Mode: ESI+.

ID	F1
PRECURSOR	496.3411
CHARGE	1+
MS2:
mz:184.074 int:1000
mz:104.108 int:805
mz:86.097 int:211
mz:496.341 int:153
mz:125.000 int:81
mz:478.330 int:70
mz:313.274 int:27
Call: Level 3: LPC 16:0 | C24H50NO7P | [M+H]+. Branching and the place of the chain on the backbone are not determined. Retention time: 344 s.
Peak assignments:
- m/z 496.341 C24H51NO7P+ precursor
- m/z 478.330 C24H49NO6P+
- m/z 184.074 C5H15NO4P+
- m/z 125.000 C2H6O4P+
- m/z 104.108 C5H14NO+
- m/z 86.097 C5H12N+

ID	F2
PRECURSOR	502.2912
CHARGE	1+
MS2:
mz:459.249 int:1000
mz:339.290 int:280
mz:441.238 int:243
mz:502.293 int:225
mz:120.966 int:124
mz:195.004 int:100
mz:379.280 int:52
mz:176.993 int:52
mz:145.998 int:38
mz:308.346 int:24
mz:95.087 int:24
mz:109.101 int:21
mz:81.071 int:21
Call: C23H46NO7P, seen as [M+Na]+: LPE 18:1. Compound class: lysophosphatidylethanolamine. Retention time: 355 s.
Peak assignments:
- m/z 502.293 C23H46NNaO7P+ precursor
- m/z 459.249 C21H41NaO7P+
- m/z 339.290 C21H39O3+
- m/z 195.004 C3H9NaO6P+
- m/z 176.993 C3H7NaO5P+
- m/z 145.998 C2H6NNaO3P+

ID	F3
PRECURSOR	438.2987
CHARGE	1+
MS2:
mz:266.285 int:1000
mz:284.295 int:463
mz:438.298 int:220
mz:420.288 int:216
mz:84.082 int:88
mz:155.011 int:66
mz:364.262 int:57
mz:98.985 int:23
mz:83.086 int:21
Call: Lipid LPE O-16:1 (C21H44NO6P, [M+H]+), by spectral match. The chain is known only by its carbons and double bonds. Retention time: 357 s.
Peak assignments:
- m/z 438.298 C21H45NO6P+ precursor
- m/z 420.288 C21H43NO5P+
- m/z 364.262 C18H39NO4P+
- m/z 284.295 C18H38NO+
- m/z 266.285 C18H36N+
- m/z 155.011 C3H8O5P+
- m/z 98.985 H4O4P+
- m/z 84.082 C5H10N+
- m/z 83.086 C6H11+

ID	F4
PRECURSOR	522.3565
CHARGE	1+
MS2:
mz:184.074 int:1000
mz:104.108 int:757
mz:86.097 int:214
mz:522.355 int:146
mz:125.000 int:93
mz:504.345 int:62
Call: lysophosphatidylcholine; LPC 18:1; C26H52NO7P; [M+H]+. Retention time: 356 s.
Peak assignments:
- m/z 522.355 C26H53NO7P+ precursor
- m/z 184.074 C5H15NO4P+
- m/z 125.000 C2H6O4P+
- m/z 104.108 C5H14NO+
- m/z 86.097 C5H12N+

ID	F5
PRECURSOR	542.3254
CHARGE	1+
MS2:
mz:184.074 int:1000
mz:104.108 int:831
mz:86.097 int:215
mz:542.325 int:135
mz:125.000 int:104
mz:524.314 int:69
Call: Fragments are those of a lysophosphatidylcholine. Mass fits LPC 20:5, C28H48NO7P, as [M+H]+. Retention time: 314 s.
Peak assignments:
- m/z 542.325 C28H49NO7P+ precursor
- m/z 524.314 C28H47NO6P+
- m/z 184.074 C5H15NO4P+
- m/z 125.000 C2H6O4P+
- m/z 104.108 C5H14NO+
- m/z 86.097 C5H12N+

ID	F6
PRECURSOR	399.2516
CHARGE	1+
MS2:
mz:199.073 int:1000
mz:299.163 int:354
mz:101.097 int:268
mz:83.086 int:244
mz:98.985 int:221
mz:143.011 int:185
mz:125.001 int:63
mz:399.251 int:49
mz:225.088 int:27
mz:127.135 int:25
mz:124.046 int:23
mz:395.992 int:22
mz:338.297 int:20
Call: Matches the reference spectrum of Tri(butoxyethyl)phosphate. Formula C18H39O7P, ion [M+H]+, structure CCCCOCCOP(=O)(OCCOCCCC)OCCOCCCC. Belongs to Organic acids and derivatives > Organic phosphoric acids and derivatives. Retention time: 383 s.
Peak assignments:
- m/z 399.251 C18H40O7P+ precursor
- m/z 299.163 C12H28O6P+ (*OP(=O)(OCCOCCCC)OCCOCCCC)
- m/z 199.073 C6H16O5P+
- m/z 143.011 C2H8O5P+
- m/z 125.001 C2H6O4P+
- m/z 101.097 C6H13O+ (*CCOCCCC)
- m/z 98.985 H4O4P+
- m/z 83.086 C6H11+

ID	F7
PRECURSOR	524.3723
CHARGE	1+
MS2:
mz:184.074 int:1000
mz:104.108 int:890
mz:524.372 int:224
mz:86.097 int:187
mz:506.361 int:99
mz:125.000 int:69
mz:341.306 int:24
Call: Level 3: LPC 18:0 | C26H54NO7P | [M+H]+. Retention time: 397 s.
Peak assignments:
- m/z 524.372 C26H55NO7P+ precursor
- m/z 184.074 C5H15NO4P+
- m/z 125.000 C2H6O4P+
- m/z 104.108 C5H14NO+
- m/z 86.097 C5H12N+

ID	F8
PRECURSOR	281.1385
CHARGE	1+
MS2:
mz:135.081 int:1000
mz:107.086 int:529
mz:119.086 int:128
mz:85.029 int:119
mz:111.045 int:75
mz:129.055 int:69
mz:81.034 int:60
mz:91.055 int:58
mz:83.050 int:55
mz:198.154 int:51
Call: Ion formula C15H21O5+; adduct and structure open. Retention time: 318 s.
Peak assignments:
- m/z 135.081 C9H11O+
- m/z 129.055 C6H9O3+
- m/z 119.086 C9H11+
- m/z 111.045 C6H7O2+
- m/z 107.086 C8H11+
- m/z 91.055 C7H7+
- m/z 85.029 C4H5O2+
- m/z 83.050 C5H7O+
- m/z 81.034 C5H5O+
Candidates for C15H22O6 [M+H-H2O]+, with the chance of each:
- Cc1ccc(C2OC(CO)C(O)C(C(O)CO)O2)cc1C 0.09
- Cc1ccc(C2OCC(O)C(C(O)C(O)CO)O2)c(C)c1 0.05
- other 0.86

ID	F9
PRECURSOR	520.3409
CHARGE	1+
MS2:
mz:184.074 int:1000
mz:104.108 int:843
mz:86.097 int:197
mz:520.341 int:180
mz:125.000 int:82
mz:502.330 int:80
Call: lysophosphatidylcholine; LPC 18:2; C26H50NO7P; [M+H]+. Retention time: 330 s.
Peak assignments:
- m/z 520.341 C26H51NO7P+ precursor
- m/z 502.330 C26H49NO6P+
- m/z 184.074 C5H15NO4P+
- m/z 125.000 C2H6O4P+
- m/z 104.108 C5H14NO+
- m/z 86.097 C5H12N+

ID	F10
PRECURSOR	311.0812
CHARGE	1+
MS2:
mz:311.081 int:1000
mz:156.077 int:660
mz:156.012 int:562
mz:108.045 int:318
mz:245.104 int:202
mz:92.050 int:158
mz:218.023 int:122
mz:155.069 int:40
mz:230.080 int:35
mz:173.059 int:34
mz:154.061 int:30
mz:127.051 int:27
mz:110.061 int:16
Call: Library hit: Sulfadimethoxine; C12H14N4O4S; [M+H]+; COc1cc(NS(=O)(=O)c2ccc(N)cc2)nc(OC)n1. Retention time: 243 s.
Peak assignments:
- m/z 311.081 C12H15N4O4S+ precursor
- m/z 245.104 C12H13N4O2+
- m/z 218.023 C6H8N3O4S+ (*S(=O)(=O)Nc1cc(OC)nc(OC)n1)
- m/z 156.077 C6H10N3O2+ (*Nc1cc(OC)nc(OC)n1)
- m/z 156.012 C6H6NO2S+ (*S(=O)(=O)c1ccc(N)cc1)
- m/z 154.061 C6H8N3O2+ (*Nc1cc(OC)nc(OC)n1)
- m/z 127.051 C5H7N2O2+
- m/z 110.061 C6H8NO+
- m/z 108.045 C6H6NO+
- m/z 92.050 C6H6N+ (*c1ccc(N)cc1)

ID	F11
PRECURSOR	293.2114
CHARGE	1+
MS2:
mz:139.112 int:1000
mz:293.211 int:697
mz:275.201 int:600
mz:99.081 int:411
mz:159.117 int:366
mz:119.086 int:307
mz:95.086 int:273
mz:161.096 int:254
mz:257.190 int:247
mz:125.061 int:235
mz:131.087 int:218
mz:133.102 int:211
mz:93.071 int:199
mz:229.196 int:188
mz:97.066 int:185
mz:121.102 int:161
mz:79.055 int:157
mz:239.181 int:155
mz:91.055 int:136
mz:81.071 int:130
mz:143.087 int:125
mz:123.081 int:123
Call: Ion formula C18H29O3+; adduct and structure open. Retention time: 325 s.
Peak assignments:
- m/z 293.211 C18H29O3+ precursor
- m/z 275.201 C18H27O2+
- m/z 257.190 C18H25O+
- m/z 239.181 C18H23+
- m/z 229.196 C17H25+
- m/z 161.096 C11H13O+
- m/z 159.117 C12H15+
- m/z 143.087 C11H11+
- m/z 139.112 C9H15O+
- m/z 133.102 C10H13+
- m/z 131.087 C10H11+
- m/z 125.061 C7H9O2+
- m/z 123.081 C8H11O+
- m/z 121.102 C9H13+
- m/z 119.086 C9H11+
- m/z 99.081 C6H11O+
- m/z 97.066 C6H9O+
- m/z 95.086 C7H11+
- m/z 93.071 C7H9+
- m/z 91.055 C7H7+
- m/z 81.071 C6H9+
- m/z 79.055 C6H7+

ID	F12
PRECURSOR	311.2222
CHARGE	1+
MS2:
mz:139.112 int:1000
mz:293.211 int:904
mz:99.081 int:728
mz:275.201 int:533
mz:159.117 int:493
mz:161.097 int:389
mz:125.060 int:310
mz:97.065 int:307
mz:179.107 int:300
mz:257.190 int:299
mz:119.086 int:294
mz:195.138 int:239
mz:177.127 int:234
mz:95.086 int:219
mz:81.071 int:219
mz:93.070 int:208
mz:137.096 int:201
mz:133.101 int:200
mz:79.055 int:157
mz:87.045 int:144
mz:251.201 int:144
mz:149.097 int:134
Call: Ion formula C18H31O4+; adduct and structure open. Retention time: 327 s.
Peak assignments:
- m/z 275.201 C18H27O2+
- m/z 257.190 C18H25O+
- m/z 251.201 C16H27O2+
- m/z 195.138 C12H19O2+
- m/z 179.107 C11H15O2+
- m/z 177.127 C12H17O+
- m/z 161.097 C11H13O+
- m/z 159.117 C12H15+
- m/z 149.097 C10H13O+
- m/z 139.112 C9H15O+
- m/z 137.096 C9H13O+
- m/z 133.101 C10H13+
- m/z 125.060 C7H9O2+
- m/z 119.086 C9H11+
- m/z 99.081 C6H11O+
- m/z 97.065 C6H9O+
- m/z 95.086 C7H11+
- m/z 93.070 C7H9+
- m/z 87.045 C4H7O2+
- m/z 81.071 C6H9+
- m/z 79.055 C6H7+

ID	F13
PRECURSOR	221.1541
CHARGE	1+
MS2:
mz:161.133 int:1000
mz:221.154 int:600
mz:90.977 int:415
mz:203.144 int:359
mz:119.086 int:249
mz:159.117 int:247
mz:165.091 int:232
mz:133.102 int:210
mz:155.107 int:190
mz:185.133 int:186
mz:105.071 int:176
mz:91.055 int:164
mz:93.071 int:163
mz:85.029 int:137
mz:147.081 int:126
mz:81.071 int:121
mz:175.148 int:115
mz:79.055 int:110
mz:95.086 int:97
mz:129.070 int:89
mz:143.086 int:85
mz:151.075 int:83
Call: Ion formula C14H21O2+; adduct and structure open. Retention time: 279 s.
Peak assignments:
- m/z 221.154 C14H21O2+ precursor
- m/z 203.144 C14H19O+
- m/z 185.133 C14H17+
- m/z 175.148 C13H19+
- m/z 165.091 C10H13O2+
- m/z 161.133 C12H17+
- m/z 159.117 C12H15+
- m/z 155.107 C9H15O2+
- m/z 151.075 C9H11O2+
- m/z 147.081 C10H11O+
- m/z 143.086 C11H11+
- m/z 133.102 C10H13+
- m/z 119.086 C9H11+
- m/z 105.071 C8H9+
- m/z 95.086 C7H11+
- m/z 93.071 C7H9+
- m/z 91.055 C7H7+
- m/z 85.029 C4H5O2+
- m/z 81.071 C6H9+
- m/z 79.055 C6H7+

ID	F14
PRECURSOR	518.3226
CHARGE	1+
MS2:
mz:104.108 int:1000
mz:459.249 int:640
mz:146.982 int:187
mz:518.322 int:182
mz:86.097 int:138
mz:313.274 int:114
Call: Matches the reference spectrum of LPC 16:0: C24H50NO7P, ion [M+Na]+. Branching and the place of the chain on the backbone are not determined. Belongs to lysophosphatidylcholine. Retention time: 345 s.
Peak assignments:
- m/z 518.322 C24H50NNaO7P+ precursor
- m/z 459.249 C21H41NaO7P+
- m/z 146.982 C2H5NaO4P+
- m/z 104.108 C5H14NO+
- m/z 86.097 C5H12N+

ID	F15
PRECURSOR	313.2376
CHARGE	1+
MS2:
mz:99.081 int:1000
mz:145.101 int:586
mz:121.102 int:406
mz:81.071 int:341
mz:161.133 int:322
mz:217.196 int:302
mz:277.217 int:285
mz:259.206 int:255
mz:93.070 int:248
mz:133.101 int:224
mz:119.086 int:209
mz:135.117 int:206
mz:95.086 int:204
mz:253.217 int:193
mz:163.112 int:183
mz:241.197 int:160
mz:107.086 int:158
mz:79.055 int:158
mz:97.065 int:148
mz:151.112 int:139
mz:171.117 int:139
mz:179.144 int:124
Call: Ion formula C18H33O4+; adduct and structure open. Retention time: 329 s.
Peak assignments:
- m/z 277.217 C18H29O2+
- m/z 259.206 C18H27O+
- m/z 253.217 C16H29O2+
- m/z 241.197 C18H25+
- m/z 217.196 C16H25+
- m/z 179.144 C12H19O+
- m/z 171.117 C13H15+
- m/z 163.112 C11H15O+
- m/z 161.133 C12H17+
- m/z 151.112 C10H15O+
- m/z 145.101 C11H13+
- m/z 135.117 C10H15+
- m/z 133.101 C10H13+
- m/z 121.102 C9H13+
- m/z 119.086 C9H11+
- m/z 107.086 C8H11+
- m/z 99.081 C6H11O+
- m/z 97.065 C6H9O+
- m/z 95.086 C7H11+
- m/z 93.070 C7H9+
- m/z 81.071 C6H9+
- m/z 79.055 C6H7+

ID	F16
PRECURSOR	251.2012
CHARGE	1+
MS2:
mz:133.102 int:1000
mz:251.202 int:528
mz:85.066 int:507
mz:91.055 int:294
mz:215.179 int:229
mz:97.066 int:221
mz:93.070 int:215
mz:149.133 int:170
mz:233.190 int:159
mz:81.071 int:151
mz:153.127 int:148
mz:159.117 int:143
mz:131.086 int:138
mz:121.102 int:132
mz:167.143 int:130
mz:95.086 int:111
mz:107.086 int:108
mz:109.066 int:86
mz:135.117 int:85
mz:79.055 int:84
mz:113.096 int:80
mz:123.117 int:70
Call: Ion formula C16H27O2+; adduct and structure open. Retention time: 307 s.
Peak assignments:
- m/z 251.202 C16H27O2+ precursor
- m/z 233.190 C16H25O+
- m/z 167.143 C11H19O+
- m/z 153.127 C10H17O+
- m/z 149.133 C11H17+
- m/z 135.117 C10H15+
- m/z 133.102 C10H13+
- m/z 131.086 C10H11+
- m/z 123.117 C9H15+
- m/z 121.102 C9H13+
- m/z 113.096 C7H13O+
- m/z 109.066 C7H9O+
- m/z 107.086 C8H11+
- m/z 97.066 C6H9O+
- m/z 95.086 C7H11+
- m/z 93.070 C7H9+
- m/z 91.055 C7H7+
- m/z 85.066 C5H9O+
- m/z 81.071 C6H9+
- m/z 79.055 C6H7+

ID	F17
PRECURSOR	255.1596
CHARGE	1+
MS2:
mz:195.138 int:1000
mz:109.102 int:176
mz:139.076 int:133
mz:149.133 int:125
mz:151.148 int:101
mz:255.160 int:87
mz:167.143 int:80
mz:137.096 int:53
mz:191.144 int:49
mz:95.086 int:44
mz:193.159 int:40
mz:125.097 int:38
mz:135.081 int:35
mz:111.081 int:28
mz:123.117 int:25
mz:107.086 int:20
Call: Ion formula C14H23O4+; adduct and structure open. Retention time: 289 s.
Peak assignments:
- m/z 255.160 C14H23O4+ precursor
- m/z 195.138 C12H19O2+
- m/z 193.159 C13H21O+
- m/z 191.144 C13H19O+
- m/z 167.143 C11H19O+
- m/z 151.148 C11H19+
- m/z 149.133 C11H17+
- m/z 139.076 C8H11O2+
- m/z 137.096 C9H13O+
- m/z 109.102 C8H13+
- m/z 95.086 C7H11+

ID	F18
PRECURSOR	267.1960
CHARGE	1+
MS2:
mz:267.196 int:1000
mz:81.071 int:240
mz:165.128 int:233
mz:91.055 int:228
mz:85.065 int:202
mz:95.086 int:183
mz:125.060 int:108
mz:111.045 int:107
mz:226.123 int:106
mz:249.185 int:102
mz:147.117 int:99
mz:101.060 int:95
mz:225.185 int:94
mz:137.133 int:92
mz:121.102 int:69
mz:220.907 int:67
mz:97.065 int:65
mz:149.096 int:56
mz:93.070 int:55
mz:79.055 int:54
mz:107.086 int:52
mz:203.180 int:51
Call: Ion formula C16H27O3+; adduct and structure open. Retention time: 301 s.
Peak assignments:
- m/z 267.196 C16H27O3+ precursor
- m/z 249.185 C16H25O2+
- m/z 225.185 C14H25O2+
- m/z 203.180 C15H23+
- m/z 165.128 C11H17O+
- m/z 149.096 C10H13O+
- m/z 147.117 C11H15+
- m/z 137.133 C10H17+
- m/z 125.060 C7H9O2+
- m/z 121.102 C9H13+
- m/z 111.045 C6H7O2+
- m/z 107.086 C8H11+
- m/z 101.060 C5H9O2+
- m/z 97.065 C6H9O+
- m/z 95.086 C7H11+
- m/z 93.070 C7H9+
- m/z 91.055 C7H7+
- m/z 85.065 C5H9O+
- m/z 81.071 C6H9+
- m/z 79.055 C6H7+

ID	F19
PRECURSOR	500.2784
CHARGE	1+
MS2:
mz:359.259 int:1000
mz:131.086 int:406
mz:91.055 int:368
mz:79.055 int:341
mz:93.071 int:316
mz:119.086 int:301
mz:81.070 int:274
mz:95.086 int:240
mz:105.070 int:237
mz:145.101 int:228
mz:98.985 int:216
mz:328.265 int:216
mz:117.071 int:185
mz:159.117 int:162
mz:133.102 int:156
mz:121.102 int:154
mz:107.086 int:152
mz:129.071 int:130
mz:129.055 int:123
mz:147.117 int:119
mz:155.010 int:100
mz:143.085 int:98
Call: Lipid: LPE 20:5 (C25H42NO7P, [M+H]+). Retention time: 312 s.
Peak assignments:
- m/z 359.259 C23H35O3+
- m/z 328.265 C22H34NO+
- m/z 159.117 C12H15+
- m/z 155.010 C3H8O5P+
- m/z 147.117 C11H15+
- m/z 145.101 C11H13+
- m/z 143.085 C11H11+
- m/z 133.102 C10H13+
- m/z 131.086 C10H11+
- m/z 129.071 C10H9+
- m/z 129.055 C6H9O3+
- m/z 121.102 C9H13+
- m/z 119.086 C9H11+
- m/z 117.071 C9H9+
- m/z 107.086 C8H11+
- m/z 105.070 C8H9+
- m/z 98.985 H4O4P+
- m/z 95.086 C7H11+
- m/z 93.071 C7H9+
- m/z 91.055 C7H7+
- m/z 81.070 C6H9+
- m/z 79.055 C6H7+

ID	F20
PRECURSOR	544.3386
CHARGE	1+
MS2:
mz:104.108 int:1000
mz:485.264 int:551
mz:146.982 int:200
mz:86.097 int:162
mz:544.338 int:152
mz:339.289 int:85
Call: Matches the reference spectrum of LPC 18:1: C26H52NO7P, ion [M+Na]+. Belongs to lysophosphatidylcholine. Retention time: 357 s.
Peak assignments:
- m/z 544.338 C26H52NNaO7P+ precursor
- m/z 485.264 C23H43NaO7P+
- m/z 339.289 C19H40NaO3+
- m/z 146.982 C2H5NaO4P+
- m/z 104.108 C5H14NO+
- m/z 86.097 C5H12N+

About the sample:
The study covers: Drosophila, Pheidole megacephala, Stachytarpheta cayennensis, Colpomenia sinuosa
Mass spectrometer: Q Exactive
Method: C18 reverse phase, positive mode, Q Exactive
Material: insect
Extract: methanol-water (4:1)
Latitude and longitude as deposited: 21.63 N, 158.05 W
Study: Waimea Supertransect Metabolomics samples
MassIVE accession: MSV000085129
